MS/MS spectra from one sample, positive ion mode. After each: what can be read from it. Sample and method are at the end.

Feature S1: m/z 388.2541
87.044 | 3
89.060 | 90 <C4H9O2+>
90.063 | 4
133.086 | 100 <C6H13O3+>
134.089 | 5
177.112 | 33 <C8H17O4+>
183.078 | 3
195.122 | 3
205.091 | 23
221.138 | 3
239.149 | 3
283.176 | 2
327.200 | 4
371.228 | 11 <C16H35O9+ loss of NH3>
Annotation?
Composition C16H38NO9+; not identified further. Likely class: Organooxygen compounds. Confidence 0.99. Elutes at 199 s.

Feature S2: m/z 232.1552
79.057 | 7
83.086 | 12 <C6H11+ loss of C5H11NO4>
86.098 | 8 <C5H12N+ loss of C6H10O4>
91.053 | 6 <C7H7+ loss of C4H15NO4>
97.103 | 5 <C7H13+ loss of C4H9NO4>
105.070 | 6 <C8H9+ loss of C3H13NO4>
107.086 | 9 <C8H11+ loss of C3H11NO4>
124.112 | 10 <C8H14N+ loss of C3H8O4>
139.005 | 8
168.141 | 12
170.116 | 5
196.133 | 100 <C11H18NO2+ loss of 2 H2O>
197.134 | 7
214.143 | 27 <C11H20NO3+ loss of H2O>
What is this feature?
Composition C11H22NO4+; not identified further. Confidence 1.00. Elutes at 203 s.

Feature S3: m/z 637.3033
89.062 | 49
133.089 | 78 <C4H10FN4+>
166.091 | 22
177.116 | 33
311.148 | 49
312.154 | 18
313.164 | 17
337.127 | 28
339.144 | 27
452.230 | 100
453.233 | 24
478.211 | 27
479.216 | 16
619.292 | 33 <C34H40FN4O6+ loss of H2O>
Which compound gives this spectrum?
Best formula C34H41FN4O7 as [M+H]+; not identified further. Elutes at 238 s.

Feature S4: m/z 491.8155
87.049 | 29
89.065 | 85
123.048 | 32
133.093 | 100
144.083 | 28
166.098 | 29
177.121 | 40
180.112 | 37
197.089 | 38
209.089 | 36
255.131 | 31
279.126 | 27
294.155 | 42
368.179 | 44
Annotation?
Unknown. Elutes at 264 s.

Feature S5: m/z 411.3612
95.086 | 64 <C7H11+>
109.101 | 88 <C8H13+>
119.086 | 56 <C9H11+>
121.101 | 63 <C9H13+>
133.101 | 75 <C10H13+>
135.117 | 59 <C10H15+>
147.117 | 63 <C11H15+>
149.132 | 62 <C11H17+>
161.132 | 81 <C12H17+>
175.148 | 90 <C13H19+>
177.163 | 59 <C13H21+>
189.164 | 75 <C14H21+>
191.179 | 62 <C14H23+>
203.179 | 100 <C15H23+>
What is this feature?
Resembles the [M+H]+ spectrum of Soyaspongenol C (CC1(C)C=CC2(C)CCC3(C)C(=CCC4C5(C)CCC(O)C(C)(CO)C5CCC43C)C2C1, m/z 441.3727); the precursor differs by -CH2O. So [M+H]+ of C29H46O. The scaffold is a hypothesis. Elutes at 512 s.

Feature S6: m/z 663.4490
99.043 | 5
123.042 | 5
123.080 | 9
329.156 | 7
383.139 | 8 <C22H24O4P+>
439.201 | 24 <C26H32O4P+>
440.206 | 9
495.262 | 100 <C30H40O4P+ loss of C12H24>
496.268 | 30
551.325 | 63 <C34H48O4P+ loss of C8H16>
552.329 | 23
607.387 | 36 <C38H56O4P+ loss of C4H8>
608.392 | 16
663.446 | 15
What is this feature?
Composition C42H64O4P+; not identified further. Likely class: Organic phosphoric acids and derivatives. Confidence 0.95. Elutes at 688 s.

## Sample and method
Organism or sample type: Homo sapiens
MS platform: maXis
Method: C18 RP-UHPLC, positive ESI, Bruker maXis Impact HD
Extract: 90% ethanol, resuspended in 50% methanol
Material: feces (swab extract)
Data set: feeding study
Keywords: human, fecal, swab wash test
MassIVE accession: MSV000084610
